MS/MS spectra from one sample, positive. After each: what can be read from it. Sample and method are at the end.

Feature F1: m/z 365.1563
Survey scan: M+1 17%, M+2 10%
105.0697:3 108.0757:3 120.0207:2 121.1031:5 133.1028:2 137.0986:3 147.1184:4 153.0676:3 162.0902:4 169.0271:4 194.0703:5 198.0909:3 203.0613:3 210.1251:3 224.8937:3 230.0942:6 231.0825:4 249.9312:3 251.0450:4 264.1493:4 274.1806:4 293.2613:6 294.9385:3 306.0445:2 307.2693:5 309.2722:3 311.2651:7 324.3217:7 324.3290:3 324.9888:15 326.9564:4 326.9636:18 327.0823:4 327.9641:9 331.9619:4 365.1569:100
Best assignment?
Unknown. Eluted at 133 s. CE 15.

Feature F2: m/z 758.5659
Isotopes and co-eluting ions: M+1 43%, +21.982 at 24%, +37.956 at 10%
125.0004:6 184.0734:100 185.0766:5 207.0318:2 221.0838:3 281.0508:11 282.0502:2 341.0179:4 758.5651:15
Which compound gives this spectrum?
[M+H]+ of PC 34:2, C42H80NO8P (rule-based lipid annotation). Sum composition; the individual chains are not resolved. Eluted at 134 s. CE 15.
Peak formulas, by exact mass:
125.0004 = C2H6O4P+
184.0734 = C5H15NO4P+
758.5651 = precursor

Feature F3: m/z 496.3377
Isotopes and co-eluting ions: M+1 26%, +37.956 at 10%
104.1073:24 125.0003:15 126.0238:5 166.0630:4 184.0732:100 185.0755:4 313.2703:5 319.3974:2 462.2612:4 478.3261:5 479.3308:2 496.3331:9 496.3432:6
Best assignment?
Level 3: LPC 16:0 | C24H50NO7P | [M+H]+. Eluted at 143 s. CE 15.
Peak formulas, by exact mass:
104.1073 = C5H14NO+
125.0003 = C2H6O4P+
184.0732 = C5H15NO4P+
496.3432 = precursor

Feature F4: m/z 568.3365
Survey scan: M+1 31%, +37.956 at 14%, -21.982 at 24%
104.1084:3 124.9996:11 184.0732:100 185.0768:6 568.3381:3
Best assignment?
Level 3: LPC 22:6 | C30H50NO7P | [M+H]+. Eluted at 183 s. CE 15.
Peak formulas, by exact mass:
124.9996 = C2H6O4P+
184.0732 = C5H15NO4P+
568.3381 = precursor

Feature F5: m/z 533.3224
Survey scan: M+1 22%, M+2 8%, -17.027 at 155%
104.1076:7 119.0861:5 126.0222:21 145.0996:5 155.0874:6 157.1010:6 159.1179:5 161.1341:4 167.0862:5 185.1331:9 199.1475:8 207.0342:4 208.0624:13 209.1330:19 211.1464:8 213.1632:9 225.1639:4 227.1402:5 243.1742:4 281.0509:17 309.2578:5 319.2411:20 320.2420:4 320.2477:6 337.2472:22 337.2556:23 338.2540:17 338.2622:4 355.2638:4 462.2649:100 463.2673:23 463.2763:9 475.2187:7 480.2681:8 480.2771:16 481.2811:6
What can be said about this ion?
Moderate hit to Taurocholic acid, CC(CCC(O)=NCCS(=O)(=O)O)C1CCC2C3C(O)CC4CC(O)CCC4(C)C3CC(O)C12C; C26H45NO7S as [M+NH4]+. The formula is firmer than the structure. (Lipids and lipid-like molecules / Steroids and steroid derivatives). Eluted at 190 s. CE 15.
Peak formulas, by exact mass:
119.0861 = C9H11+
126.0222 = C2H8NO3S+
159.1179 = C12H15+
185.1331 = C14H17+
199.1475 = C15H19+
208.0624 = C13H8N2O+•
213.1632 = C16H21+
225.1639 = C17H21+
227.1402 = C11H19N2O3+
243.1742 = C17H23O+
309.2578 = C23H33+
337.2472 = C19H33N2O3+
480.2771 = C26H42NO5S+ (2 H2O + NH3 lost)

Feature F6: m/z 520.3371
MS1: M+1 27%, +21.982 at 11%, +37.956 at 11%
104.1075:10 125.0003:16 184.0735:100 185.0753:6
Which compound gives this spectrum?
lysophosphatidylcholine; LPC 18:2; C26H50NO7P; [M+H]+. Eluted at 192 s. CE 15.
Peak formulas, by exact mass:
104.1075 = C5H14NO+
125.0003 = C2H6O4P+
184.0735 = C5H15NO4P+

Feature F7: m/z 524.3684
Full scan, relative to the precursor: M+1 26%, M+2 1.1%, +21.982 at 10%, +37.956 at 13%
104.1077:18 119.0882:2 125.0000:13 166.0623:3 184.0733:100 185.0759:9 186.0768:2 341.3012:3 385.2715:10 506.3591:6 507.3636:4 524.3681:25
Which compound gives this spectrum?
Fragments are those of a lysophosphatidylcholine. Mass fits LPC 18:0, C26H54NO7P, as [M+H]+. Eluted at 197 s. CE 15.
Peak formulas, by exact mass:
104.1077 = C5H14NO+
125.0000 = C2H6O4P+
184.0733 = C5H15NO4P+
385.2715 = C18H42O6P+
506.3591 = C26H53NO6P+ (H2O lost)
524.3681 = precursor

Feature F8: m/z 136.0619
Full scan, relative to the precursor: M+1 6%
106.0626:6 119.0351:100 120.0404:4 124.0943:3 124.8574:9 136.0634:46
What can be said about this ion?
The ion is C5H6N5+. Eluted at 197 s. CE 15.
Peak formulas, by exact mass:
119.0351 = C5H3N4+ (NH3 lost)
136.0634 = precursor

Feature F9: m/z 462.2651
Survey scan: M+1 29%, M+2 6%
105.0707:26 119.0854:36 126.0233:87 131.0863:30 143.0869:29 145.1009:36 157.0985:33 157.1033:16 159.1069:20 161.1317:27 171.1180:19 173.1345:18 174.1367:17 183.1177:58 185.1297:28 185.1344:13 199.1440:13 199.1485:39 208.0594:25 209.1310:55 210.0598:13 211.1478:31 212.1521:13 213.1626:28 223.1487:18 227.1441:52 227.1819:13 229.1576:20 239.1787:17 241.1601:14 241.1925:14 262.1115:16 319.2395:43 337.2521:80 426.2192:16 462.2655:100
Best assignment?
Ion formula probably C26H40NO4S+. Eluted at 217 s. CE 15.
Peak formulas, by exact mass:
105.0707 = C8H9+
119.0854 = C9H11+
126.0233 = C2H8NO3S+
131.0863 = C10H11+
143.0869 = C11H11+
145.1009 = C11H13+
161.1317 = C12H17+
171.1180 = C13H15+
183.1177 = C14H15+
199.1485 = C15H19+
208.0594 = C10H10NO4+
210.0598 = C10H12NO2S+
211.1478 = C16H19+
213.1626 = C16H21+
223.1487 = C17H19+
227.1441 = C16H19O+
227.1819 = C14H27S+
229.1576 = C16H21O+
239.1787 = C18H23+
241.1601 = C17H21O+
262.1115 = C11H20NO4S+
337.2521 = C24H33O+
462.2655 = precursor

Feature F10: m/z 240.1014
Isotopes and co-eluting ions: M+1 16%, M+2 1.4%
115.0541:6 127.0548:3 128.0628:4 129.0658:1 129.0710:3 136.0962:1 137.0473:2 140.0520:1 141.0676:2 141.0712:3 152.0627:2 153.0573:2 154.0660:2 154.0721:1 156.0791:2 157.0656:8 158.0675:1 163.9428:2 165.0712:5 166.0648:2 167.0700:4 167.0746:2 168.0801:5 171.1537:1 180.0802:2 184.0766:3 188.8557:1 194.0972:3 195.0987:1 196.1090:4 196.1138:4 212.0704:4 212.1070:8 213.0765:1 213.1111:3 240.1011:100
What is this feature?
Formula only (level 4): C15H13NO2, [M+H]+. Eluted at 291 s. CE 15.
Peak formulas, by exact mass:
115.0541 = C9H7+
127.0548 = C10H7+
128.0628 = C10H8+•
129.0710 = C10H9+
137.0473 = C7H7NO2+•
141.0712 = C11H9+ (C4H5NO2 lost)
152.0627 = C12H8+•
153.0573 = C11H7N+•
154.0660 = C11H8N+ (C4H6O2 lost)
157.0656 = C11H9O+ (C4H5NO lost)
165.0712 = C13H9+ (C2H5NO2 lost)
166.0648 = C12H8N+ (C3H6O2 lost)
168.0801 = C12H10N+ (C3H4O2 lost)
180.0802 = C13H10N+ (C2H4O2 lost)
184.0766 = C12H10NO+ (C3H4O lost)
194.0972 = C14H12N+ (CH2O2 lost)
196.1138 = C14H14N+ (CO2 lost)
212.0704 = C13H10NO2+ (C2H4 lost)
212.1070 = C14H14NO+ (CO lost)
240.1011 = precursor

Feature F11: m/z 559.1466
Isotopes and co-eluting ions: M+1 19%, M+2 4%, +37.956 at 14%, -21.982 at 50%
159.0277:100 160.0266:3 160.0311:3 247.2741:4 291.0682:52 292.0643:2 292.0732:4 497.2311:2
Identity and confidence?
The ion is C20H24N8NaO10+. Likely class: Purine nucleosides. Eluted at 378 s. CE 15.

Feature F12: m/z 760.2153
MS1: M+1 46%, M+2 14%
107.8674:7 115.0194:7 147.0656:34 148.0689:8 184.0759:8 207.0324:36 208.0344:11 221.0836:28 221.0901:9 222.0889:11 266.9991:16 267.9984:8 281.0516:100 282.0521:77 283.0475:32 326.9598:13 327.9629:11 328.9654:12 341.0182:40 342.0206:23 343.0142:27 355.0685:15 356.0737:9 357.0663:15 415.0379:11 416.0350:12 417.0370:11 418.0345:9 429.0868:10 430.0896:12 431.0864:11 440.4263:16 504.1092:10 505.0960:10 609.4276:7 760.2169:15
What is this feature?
Not annotated. Eluted at 379 s. CE 15.

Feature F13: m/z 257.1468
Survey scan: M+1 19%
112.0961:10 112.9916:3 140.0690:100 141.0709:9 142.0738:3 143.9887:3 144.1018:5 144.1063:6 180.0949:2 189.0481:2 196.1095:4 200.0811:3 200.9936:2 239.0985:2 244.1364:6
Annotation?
The ion is C10H22N2NaO4+. Another ion of the same compound would help confirm this. Eluted at 428 s. CE 15.
Peak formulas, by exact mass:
140.0690 = C5H11NNaO2+
144.1018 = C7H14NO2+

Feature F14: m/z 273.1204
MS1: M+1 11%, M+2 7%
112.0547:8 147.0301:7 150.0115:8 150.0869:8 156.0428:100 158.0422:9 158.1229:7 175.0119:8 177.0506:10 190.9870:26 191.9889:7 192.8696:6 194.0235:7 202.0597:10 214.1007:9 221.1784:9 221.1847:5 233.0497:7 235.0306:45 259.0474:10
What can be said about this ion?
The ion is C10H22KN2O4+. Another ion of the same compound would help confirm this. Eluted at 429 s. CE 15.
Peak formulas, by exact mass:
156.0428 = C5H11KNO2+
175.0119 = C3H8KN2O4+ (C7H14 lost)

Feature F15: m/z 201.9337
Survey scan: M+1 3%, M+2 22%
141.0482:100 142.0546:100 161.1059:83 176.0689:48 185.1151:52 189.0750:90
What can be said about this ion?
No annotation. Eluted at 457 s. CE 15.

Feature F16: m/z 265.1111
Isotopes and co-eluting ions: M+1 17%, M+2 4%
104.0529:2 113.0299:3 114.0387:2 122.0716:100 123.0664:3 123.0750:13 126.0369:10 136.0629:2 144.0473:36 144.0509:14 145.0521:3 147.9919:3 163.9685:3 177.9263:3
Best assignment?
The ion is C12H17N4OS+. Likely class: Diazines. Eluted at 480 s. CE 15.
Peak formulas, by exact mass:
122.0716 = C6H8N3+
126.0369 = C6H8NS+
144.0473 = C6H10NOS+

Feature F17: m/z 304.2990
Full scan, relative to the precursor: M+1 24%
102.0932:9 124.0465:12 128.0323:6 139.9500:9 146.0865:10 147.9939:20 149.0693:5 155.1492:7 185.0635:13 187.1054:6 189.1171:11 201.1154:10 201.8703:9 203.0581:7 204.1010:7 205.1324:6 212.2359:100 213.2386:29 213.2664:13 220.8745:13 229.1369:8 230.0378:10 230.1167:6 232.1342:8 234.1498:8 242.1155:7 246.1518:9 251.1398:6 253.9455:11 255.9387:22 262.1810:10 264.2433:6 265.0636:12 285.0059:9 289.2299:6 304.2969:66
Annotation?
Not annotated. Eluted at 485 s. CE 15.

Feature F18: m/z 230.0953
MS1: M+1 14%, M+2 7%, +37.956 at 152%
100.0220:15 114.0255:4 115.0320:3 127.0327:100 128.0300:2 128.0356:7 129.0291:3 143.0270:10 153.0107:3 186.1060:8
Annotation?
The ion is C9H16N3O2S+. Likely class: Carboxylic acids and derivatives. Eluted at 526 s. CE 15.
Peak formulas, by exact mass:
100.0220 = C4H6NS+
127.0327 = C5H7N2S+
143.0270 = C5H7N2OS+ (C4H9NO lost)
186.1060 = C8H16N3S+ (CO2 lost)

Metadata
Instrument: Waters SYNAPT G2-S
